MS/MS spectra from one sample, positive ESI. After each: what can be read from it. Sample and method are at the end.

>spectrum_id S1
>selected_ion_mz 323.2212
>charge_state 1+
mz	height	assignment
67.0545	42	C5H7+
79.0544	22	C6H7+
81.0700	80	C6H9+
93.0699	43	C7H9+
95.0491	100	C6H7O+
95.0856	32	C7H11+
107.0856	22	C8H11+
109.0648	65	C7H9O+
111.0804	20	C7H11O+
123.0803	34	C8H11O+
135.1168	24	C10H15+
145.1014	21	C11H13+
153.1272	30
163.1119	27	C11H15O+
205.1219	24	C13H17O2+
273.1848	23
291.1950	53
323.2196	31	C19H31O4+ (precursor)
Annotation: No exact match. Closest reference: FA 18:3;O2 ([M+H-H2O]+ 293.2111), shifted by +30.0106 (+CH2O). That gives C19H31O4+. The formula is firmer than the structure. Retention 4.1 min.

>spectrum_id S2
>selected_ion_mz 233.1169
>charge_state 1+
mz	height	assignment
81.0698	16	C6H9+
93.0702	28	C7H9+
95.0851	25	C7H11+
105.0697	16	C8H9+
107.0854	18	C8H11+
119.0851	19	C9H11+
121.1014	17	C9H13+
135.1169	16	C10H15+ (loss of C4H2O3)
145.1013	40	C11H13+ (loss of C3H4O3)
159.1171	17	C12H15+ (loss of C2H2O3)
163.1114	11	C11H15O+ (loss of C3H2O2)
169.1006	13	C13H13+ (loss of CH2O2 + H2O)
173.1325	32
187.1118	100	C13H15O+ (loss of CH2O2)
187.1483	48
215.1431	15
215.1797	11
233.1185	58	C14H17O3+ (precursor)
Annotation: Composition C14H17O3+; not identified further. Retention 4.9 min.

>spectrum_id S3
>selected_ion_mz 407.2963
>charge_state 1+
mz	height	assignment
81.0700	20	C6H9+
95.0855	31	C7H11+
105.0698	20	C8H9+
107.0856	27	C8H11+
109.1012	16	C8H13+
119.0855	31	C9H11+
121.1011	24	C9H13+
133.1010	22	C10H13+
145.1011	33	C11H13+
147.1169	18	C11H15+
159.1167	30	C12H15+
161.1326	22	C12H17+
173.1325	35	C13H17+
175.1478	16	C13H19+
187.1480	62	C14H19+
201.1637	24	C15H21+
389.2840	22	C28H37O+ (loss of H2O)
407.2935	100	C28H39O2+ (precursor)
Annotation: The ion is best explained as C28H39O2+. Retention 4.7 min.

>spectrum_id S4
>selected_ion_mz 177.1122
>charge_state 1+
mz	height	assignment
78.0604	7
88.0218	8
89.0597	100	C4H9O2+ (loss of C4H8O2)
95.0602	7
119.0492	12
134.0708	14
135.0557	8
135.0661	19	C5H11O4+ (loss of C3H6)
136.0503	13
136.0871	36
137.0705	10
148.0873	9
149.0706	13
157.1098	8
177.1143	94
Annotation: Composition C8H17O4+; not identified further. Retention 11.7 min.

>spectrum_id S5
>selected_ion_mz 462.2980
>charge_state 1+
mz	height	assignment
81.0700	33	C6H9+
93.0699	19	C7H9+
95.0855	33	C7H11+
107.0854	27	C8H11+
109.1015	21	C8H13+
126.0220	100
135.1167	18	C10H15+
159.1169	20	C12H15+
199.1477	24	C15H19+
208.0638	25
209.1331	42	C16H17+
213.1637	19	C16H21+
227.1423	28	C16H19O+
290.2833	43	C20H36N+
308.2940	53	C20H38NO+
319.2414	41
337.2520	69	C17H38O4P+
444.2865	24	C23H43NO5P+ (loss of H2O)
Annotation: Composition C23H45NO6P+; not identified further. This ion alone may not settle the call. Retention 6.2 min.

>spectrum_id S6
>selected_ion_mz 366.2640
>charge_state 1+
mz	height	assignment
55.0547	7	C4H7+
71.0859	33	C5H11+
81.0701	7	C6H9+
83.0857	18	C6H11+
95.0856	8	C7H11+
97.1012	50	C7H13+
99.0806	8	C6H11O+
107.0855	24	C8H11+
125.0962	64	C8H13O+
135.0806	8	C9H11O+
164.1433	7	C11H18N+
182.1538	33	C11H20NO+
203.1278	23	C10H19O4+
236.1642	31	C14H22NO2+
268.1893	7
334.2383	68	C20H32NO3+ (loss of CH4O)
348.2540	24	C21H34NO3+ (loss of H2O)
366.2633	100	C21H36NO4+ (precursor)
Annotation: Composition C21H36NO4+; not identified further. Retention 6.8 min.

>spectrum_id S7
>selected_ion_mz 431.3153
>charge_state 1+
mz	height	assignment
81.0700	31	C6H9+
93.0700	12	C7H9+
95.0854	37	C7H11+
105.0699	21	C8H9+
107.0854	24	C8H11+
109.1012	29	C8H13+
119.0855	20	C9H11+
121.1011	22	C9H13+
133.1013	31	C10H13+
145.1011	24	C11H13+
147.1169	13	C11H15+
159.1166	31	C12H15+
161.1322	11	C12H17+
215.1796	49	C16H23+
253.1947	22
395.2944	13	C27H39O2+ (loss of 2 H2O)
413.3050	100	C27H41O3+ (loss of H2O)
431.3192	55	C27H43O4+ (precursor)
Annotation: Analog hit: Deoxycholic acid | CC(CCC(=O)O)C1CCC2C3CCC4CC(O)CCC4(C)C3CC(O)C12C | [M+H-H2O]+ | delta +56.0262 | +C3H4O. Ion formula C27H43O4+. The formula is firmer than the structure. Retention 5.0 min.

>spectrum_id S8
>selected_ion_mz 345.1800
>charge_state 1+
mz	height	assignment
67.0546	5	C5H7+
72.0811	6	C4H10N+
81.0699	5	C6H9+
84.0810	17	C5H10N+
86.0965	6	C5H12N+
95.0856	4	C7H11+
129.1024	5	C6H13N2O+
168.0803	5	C12H10N+
185.0920	5	C8H13N2O3+
204.0651	6	C11H10NO3+
272.1642	5	C17H22NO2+ (loss of C2H3NO2)
284.1650	6	C18H22NO2+ (loss of CH3NO2)
299.1742	4	C18H23N2O2+ (loss of CH2O2)
310.1431	24	C19H20NO3+ (loss of H2O + NH3)
327.0969	7
328.1542	100	C19H22NO4+ (loss of NH3)
329.1591	6
345.1798	20	C19H25N2O4+ (precursor)
Annotation: Composition C19H25N2O4+; not identified further. Retention 3.3 min.
Candidates for C19H21NO4 [M+NH4]+, with the chance of each: 6% Naloxone, C=CCN1CCC23c4c5ccc(O)c4OC2C(=O)CCC3(O)C1C5; 4% 6-(1-acetylindol-3-yl)-3,3,5,5-tetramethyloxane-2,4-dione, CC(=O)n1cc(C2OC(=O)C(C)(C)C(=O)C2(C)C)c2ccccc21; 90% something else

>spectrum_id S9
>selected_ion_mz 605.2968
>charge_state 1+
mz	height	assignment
124.0753	39	C7H10NO+
148.0756	33	C9H10NO+
164.0704	27	C9H10NO2+
166.0864	31	C9H12NO2+
180.1018	53	C10H14NO2+
271.1437	21	C16H19N2O2+
279.1133	12	C17H15N2O2+
291.1712	12	C16H23N2O3+
297.1232	31	C17H17N2O3+
301.1533	100	C17H21N2O3+
303.1696	27	C17H23N2O3+
311.1382	65	C18H19N2O3+
313.1539	31	C18H21N2O3+
337.1187	34	C19H17N2O4+
339.1346	44	C19H19N2O4+
436.2231	67	C25H30N3O4+
462.2035	38	C26H28N3O5+
587.2841	13	C33H39N4O6+ (loss of H2O)
Annotation: C33H41N4O7+; most likely C33H40N4O7 as [M+H]+. No structure assigned. Retention 4.3 min.

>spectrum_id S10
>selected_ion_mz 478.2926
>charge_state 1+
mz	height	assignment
62.0605	36	C2H8NO+
67.0546	18	C5H7+
69.0702	13	C5H9+
81.0700	23	C6H9+
83.0858	6	C6H11+
86.0965	47	C5H12N+
93.0700	7	C7H9+
95.0855	29	C7H11+
104.1069	86	C5H14NO+
107.0855	12	C8H11+
109.1012	12	C8H13+
124.9998	24	C2H6O4P+
155.0100	6	C3H8O5P+
181.0264	19	C5H10O5P+
184.0733	38	C5H15NO4P+
240.0994	13	C8H19NO5P+
306.2793	15	C20H36NO+
337.2734	100	C21H37O3+
Annotation: Composition C23H45NO7P+; not identified further. Retention 6.0 min.

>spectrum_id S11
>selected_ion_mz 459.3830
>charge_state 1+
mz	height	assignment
69.0702	6	C5H9+
81.0701	5	C6H9+
83.0856	4
95.0856	12	C7H11+
109.1013	11	C8H13+
121.1012	4	C9H13+
123.1171	4
125.0960	3
135.1171	4	C10H15+
149.0960	6	C10H13O+
149.1324	4	C11H17+
159.1175	4
163.1121	4
165.0909	100	C10H13O2+
166.0941	4
191.1071	9	C12H15O2+
191.8630	3
205.1227	11	C13H17O2+
Annotation: Composition C30H51O3+; not identified further. Retention 7.9 min.

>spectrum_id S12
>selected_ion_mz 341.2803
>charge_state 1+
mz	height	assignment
57.0703	7	C4H9+
67.0546	8	C5H7+
69.0701	7	C5H9+
71.0857	6	C5H11+
79.0543	5	C6H7+
81.0700	15	C6H9+
93.0700	9	C7H9+
95.0858	11	C7H11+
107.0854	5	C8H11+
121.1008	8	C9H13+
125.0959	6	C8H13O+
141.1272	8	C9H17O+
155.1541	8	C9H19N2+
158.1175	5	C8H16NO2+
183.1380	8	C11H19O2+
185.1285	8	C9H17N2O2+
279.2308	7	C18H31O2+ (loss of CH6N2O)
341.2802	100	C19H37N2O3+ (precursor)
Annotation: Ion formula probably C19H37N2O3+. Retention 4.8 min.

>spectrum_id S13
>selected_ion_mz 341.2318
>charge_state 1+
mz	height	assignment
67.0546	35	C5H7+
79.0544	28	C6H7+
81.0699	54	C6H9+
93.0699	40	C7H9+
95.0854	47	C7H11+
97.1011	27	C7H13+
105.0697	31	C8H9+
107.0856	50	C8H11+
109.0647	37	C7H9O+
119.0855	27	C9H11+
123.0800	72	C8H11O+
125.0962	31	C8H13O+
133.1013	29	C10H13+
145.1014	27	C11H13+
149.0963	55	C10H13O+
159.1169	29	C12H15+
273.1848	27	C18H25O2+ (loss of CH8O3)
291.1955	100	C18H27O3+ (loss of CH6O2)
Annotation: Composition C19H33O5+; not identified further. This ion alone may not settle the call. Retention 4.4 min.

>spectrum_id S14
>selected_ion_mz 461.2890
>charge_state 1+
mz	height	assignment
95.0856	22	C7H11+
107.0854	15	C8H11+
126.0219	47
133.1012	16	C10H13+
147.1166	20	C11H15+
185.1323	25	C14H17+
209.1330	32	C16H17+
211.1482	16	C16H19+
213.1634	24	C16H21+
231.1742	55	C16H23O+
251.1792	32	C19H23+
269.1894	100	C19H25O+
270.1939	16
301.1789	56	C19H25O3+
319.2416	16	C24H31+
337.2521	41	C24H33O+
443.2791	15	C27H39O5+ (loss of H2O)
461.2941	16	C27H41O6+ (precursor)
Annotation: Composition C27H41O6+; not identified further. Retention 5.0 min.

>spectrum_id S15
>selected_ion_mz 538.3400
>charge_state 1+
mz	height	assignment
55.0547	6	C4H7+
81.0699	12	C6H9+
84.0445	8	C4H6NO+
84.0810	9	C5H10N+
102.0548	10	C4H8NO2+
105.0696	8	C8H9+
107.0854	7	C8H11+
110.0710	8
130.0497	29	C5H8NO3+
148.0038	9
148.0603	100	C5H10NO4+
161.1328	6	C12H17+
168.1022	9	C9H14NO2+
249.2193	6
355.2619	7	C24H35O2+
411.9660	6
451.2356	6
497.3273	6
Annotation: C29H48NO8+; most likely C29H47NO8 as [M+H]+. No structure assigned. Retention 4.5 min.

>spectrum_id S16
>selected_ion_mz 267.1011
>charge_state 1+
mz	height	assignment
93.0699	8	C7H9+
95.0859	9
107.0492	18	C7H7O+
107.0856	8
121.1006	7
123.0799	6
145.1007	6
161.1332	8
173.0591	7	C11H9O2+ (loss of C6H6O)
185.1327	12
203.1428	21
207.0806	10	C15H11O+ (loss of C2H4O2)
221.0962	30	C16H13O+ (loss of CH2O2)
225.0910	27	C15H13O2+ (loss of C2H2O)
231.1383	8
249.0910	44	C17H13O2+ (loss of H2O)
249.1481	38
267.1003	100	C17H15O3+ (precursor)
Annotation: Composition C17H15O3+; not identified further. Retention 3.4 min.

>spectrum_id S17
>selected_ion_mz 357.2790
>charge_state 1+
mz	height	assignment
81.0703	3
95.0857	7	C7H11+
109.1012	3
133.1012	3
145.1009	7	C11H13+
147.1166	17	C11H15+
159.1171	11	C12H15+
161.1327	18	C12H17+
173.1328	9	C13H17+
255.2107	84	C19H27+
256.2137	8
273.2211	100	C19H29O+ (loss of C5H8O)
273.2509	3
274.2249	7
357.2787	27	C24H37O2+ (precursor)
Annotation: Composition C24H37O2+; not identified further. Retention 6.8 min.
Candidates, with the chance of each: 4% 3-(Tetrahydro-2H-pyran-2-yloxy)androst-5-en-17-ol, CC12CCC(OC3CCCCO3)CC1=CCC1C2CCC2(C)C(O)CCC12 as [M+H-H2O]+; 4% CC12CCC(OC3=CCCC3)CC1=CCC1C2CCC2(C)C(O)CCC12 as [M+H]+ (in silico); 3% CC12CCC3C(CCC4=CCCCC43CO)C1CCC2OC1=CCCC1 as [M+H]+; 89% something else

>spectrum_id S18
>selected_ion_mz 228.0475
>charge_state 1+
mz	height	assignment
60.9595	3
93.0702	7
95.0854	8
157.1013	6
159.0267	24	C10H7S+ (loss of C3H3NO)
171.1171	10
183.0691	8
185.1331	4
194.0604	22	C13H8NO+ (loss of H2S)
195.0679	29	C13H9NO+•
200.0533	19	C12H10NS+ (loss of CO)
228.0476	100	C13H10NOS+ (precursor)
Annotation: Composition C13H10NOS+; not identified further. Retention 5.6 min.

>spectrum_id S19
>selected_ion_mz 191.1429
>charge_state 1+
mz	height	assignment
81.0700	10	C6H9+
93.0697	16	C7H9+ (loss of C6H10O)
95.0855	15	C7H11+ (loss of C6H8O)
105.0701	15	C8H9+ (loss of C5H10O)
107.0854	33	C8H11+ (loss of C5H8O)
117.0698	10	C9H9+ (loss of C4H10O)
119.0853	14	C9H11+ (loss of C4H8O)
121.1010	16	C9H13+ (loss of C4H6O)
131.0856	38	C10H11+ (loss of C3H8O)
135.0804	11	C9H11O+ (loss of C4H8)
135.1167	13	C10H15+ (loss of C3H4O)
145.1012	31	C11H13+ (loss of C2H6O)
147.1166	12	C11H15+ (loss of C2H4O)
149.1326	13	C11H17+ (loss of C2H2O)
163.1118	10
173.0962	13
173.1322	55	C13H17+ (loss of H2O)
191.1430	100	C13H19O+ (precursor)
Annotation: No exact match. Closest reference: b-Caryophyllene oxide, C=C1CCC2OC2(C)CCC2C1CC2(C)C ([M+H]+ 221.1900), shifted by -30.0470 (-C2H6). So [M+H]+ of C13H18O. The formula is firmer than the structure. Retention 4.7 min.

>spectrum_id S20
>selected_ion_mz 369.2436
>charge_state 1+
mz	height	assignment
81.0702	20
95.0854	19
107.0854	18	C8H11+
109.1013	13	C8H13+
119.0855	19	C9H11+
121.1013	14
131.0855	15	C10H11+
133.1010	15	C10H13+
145.1014	27	C11H13+
147.1166	22	C11H15+
157.1014	21	C12H13+
159.1165	23	C12H15+
175.1117	18	C12H15O+
177.1271	17
211.1477	16	C16H19+
335.2365	42
353.2473	100
354.2500	16
Annotation: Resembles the [M+H-H2O]+ spectrum of a known compound (CC(C=CC(=O)O)C1CCC2C3C(=O)CC4CC(O)CCC4(C)C3CCC12C, m/z 371.2581); the precursor differs by -H2. Ion formula C24H33O3+. The formula is firmer than the structure. Retention 4.8 min.

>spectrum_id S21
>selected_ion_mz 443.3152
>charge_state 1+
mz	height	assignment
81.0701	38	C6H9+
95.0854	44	C7H11+
107.0856	27	C8H11+
109.1011	29	C8H13+
119.0857	26	C9H11+
121.1008	29	C9H13+
133.1011	25	C10H13+
135.1163	29	C10H15+
145.1013	27	C11H13+
149.0962	100	C10H13O+
159.1170	24	C12H15+
161.1328	39	C12H17+
173.1328	23	C13H17+
175.1482	30	C13H19+
179.1429	19
397.3108	19
425.2999	23
425.3423	26
Annotation: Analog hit: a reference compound | CC(C(O)C=CC(C)(C)O)C1CCC2(C)C3C(=O)C=C4C(CCC(O)C4(C)C)C3(C)CCC12C | [M+H]+ | delta -30.0470 | -C2H6. That gives C28H42O4 ([M+H]+). The formula is firmer than the structure. Retention 5.7 min.

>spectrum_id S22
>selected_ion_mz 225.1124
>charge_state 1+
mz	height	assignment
71.0497	6	C4H7O+
84.0809	26
91.0543	14	C7H7+
91.9945	6
93.0701	6	C7H9+
97.0648	10	C6H9O+
105.0701	9	C8H9+
117.0701	10	C9H9+
119.0856	100	C9H11+
126.0215	9
133.1015	25	C10H13+ (loss of C2H4O4)
137.0964	12	C9H13O+ (loss of C3H4O3)
147.0801	10	C10H11O+ (loss of C2H6O3)
161.0959	38	C11H13O+ (loss of CH2O2 + H2O)
165.0910	34	C10H13O2+ (loss of C2H4O2)
179.1069	42	C11H15O2+ (loss of CH2O2)
189.0910	12	C12H13O2+ (loss of 2 H2O)
207.1006	8	C12H15O3+ (loss of H2O)
Annotation: Formula C12H16O4 ([M+H]+), rings plus double bonds: 5. No structure assigned. Retention 2.7 min.

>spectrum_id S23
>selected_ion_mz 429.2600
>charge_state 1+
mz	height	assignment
67.0545	6	C5H7+
81.0700	13	C6H9+
93.0696	10	C7H9+
95.0855	16	C7H11+
97.0647	4	C6H9O+
107.0854	15	C8H11+
109.1012	6	C8H13+
119.0856	6	C9H11+
121.1009	14	C9H13+
125.0962	5	C8H13O+
133.1010	10	C10H13+
145.1011	6	C11H13+
147.1166	6	C11H15+
149.0957	10	C10H13O+
149.1325	5	C11H17+
159.1171	12	C12H15+
312.2890	5
429.2599	100	C24H38NaO5+ (precursor)
Annotation: C24H38NaO5+; most likely C24H38O5 as [M+Na]+. No structure assigned. Class: Steroids and steroid derivatives. Retention 4.9 min.

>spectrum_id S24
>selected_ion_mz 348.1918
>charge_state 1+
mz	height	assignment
80.0498	6	C5H6N+
94.0652	6	C6H8N+
95.0604	37	C5H7N2+
107.0853	4	C8H11+
136.0620	5
162.1028	8	C9H12N3+
174.1026	40	C10H12N3+
186.1275	13	C13H16N+
260.1646	6	C16H22NO2+ (loss of C2H4N2O2)
267.1008	5
268.1806	50	C17H22N3+ (loss of CH4O4)
269.1847	4
285.1116	16
286.1910	51	C17H24N3O+ (loss of CH2O3)
302.1863	5	C17H24N3O2+ (loss of CH2O2)
304.2013	100	C17H26N3O2+ (loss of CO2)
305.2044	9
348.1885	13	C18H26N3O4+ (precursor)
Annotation: Level 4: C18H25N3O4 | [M+H]+. Retention 3.3 min.

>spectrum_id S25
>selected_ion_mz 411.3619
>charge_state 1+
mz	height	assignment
81.0701	63	C6H9+
95.0856	71	C7H11+
107.0855	47	C8H11+
109.1012	88	C8H13+
119.0853	25	C9H11+
121.1012	59	C9H13+
123.1168	83	C9H15+
135.1167	52	C10H15+
147.1165	24	C11H15+
149.1324	45	C11H17+
161.1326	36	C12H17+
163.1483	32	C12H19+
175.1481	41	C13H19+
177.1639	69	C13H21+
189.1636	40	C14H21+
191.1795	34	C14H23+
203.1799	38	C15H23+
411.3626	100	C29H47O+ (precursor)
Annotation: Level 3: related to the [M+H-H2O]+ ion of Ursolic acid, CC1CCC2(C(=O)O)CCC3(C)C(=CCC4C5(C)CCC(O)C(C)(C)C5CCC43C)C2C1C, with -CO (-27.9949 Da). Ion formula C29H47O+. The scaffold is a hypothesis. Retention 7.1 min.

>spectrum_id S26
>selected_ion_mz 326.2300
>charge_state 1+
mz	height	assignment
81.0700	24	C6H9+
86.0965	100	C5H12N+
93.0698	26	C7H9+
95.0854	23	C7H11+
107.0856	25	C8H11+
109.1013	21	C8H13+
119.0855	17	C9H11+
132.1019	76	C6H14NO2+
133.1009	25	C10H13+
135.1166	37	C10H15+
147.1167	37	C11H15+
149.1327	19	C11H17+
159.1167	25	C12H15+
161.1324	23	C12H17+
177.1273	21	C12H17O+
199.1484	20	C15H19+
307.2412	26
309.2577	27
Annotation: Composition C18H32NO4+; not identified further. Class: Carboxylic acids and derivatives. Retention 4.5 min.
Candidates for C18H31NO4 [M+H]+, with the chance of each: 21% N-<9,10-dihydrojasmonoyl>-(S)-isoleucine, CCCCCC1C(=O)CCC1CC(=O)NC(C(=O)O)C(C)CC; 79% something else

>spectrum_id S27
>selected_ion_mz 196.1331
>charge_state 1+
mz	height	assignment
67.0546	6	C5H7+
69.0702	4
70.0654	100	C4H8N+
72.9374	6
79.0544	4	C6H7+
81.0700	21	C6H9+
93.0700	14	C7H9+
95.0855	6	C7H11+
99.0804	4	C6H11O+ (loss of C5H7NO)
107.0854	5	C8H11+ (loss of C3H7NO2)
113.9636	34
131.9743	11
135.1168	13	C10H15+ (loss of CH3NO2)
136.0476	4
149.1322	5
196.1339	6	C11H18NO2+ (precursor)
Annotation: Composition C11H18NO2+; not identified further. Retention 3.6 min.
Candidates for C11H19NO3 [M+H-H2O]+, with the chance of each: 8% 1-(4-methylpentanoyl)pyrrolidine-2-carboxylic acid, CC(C)CCC(=O)N1CCCC1C(=O)O (in silico); 6% 1-hexanoylpyrrolidine-2-carboxylic acid, CCCCCC(=O)N1CCCC1C(=O)O; 86% something else

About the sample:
Organism or sample type: Mus musculus
Mass spectrometer: Q Exactive
Preparation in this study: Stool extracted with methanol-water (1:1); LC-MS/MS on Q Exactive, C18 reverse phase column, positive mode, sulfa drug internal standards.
Sample: extract: methanol-water (1:1); strain: C57BL/6N; method: C18 reverse phase, positive mode, Q Exactive; sleep: sleep deprivation; material: stool; time: post stress; treatment: MV; latitude and longitude as deposited: 42.06 N, 87.67 W
Project: ONR Primary - Stool
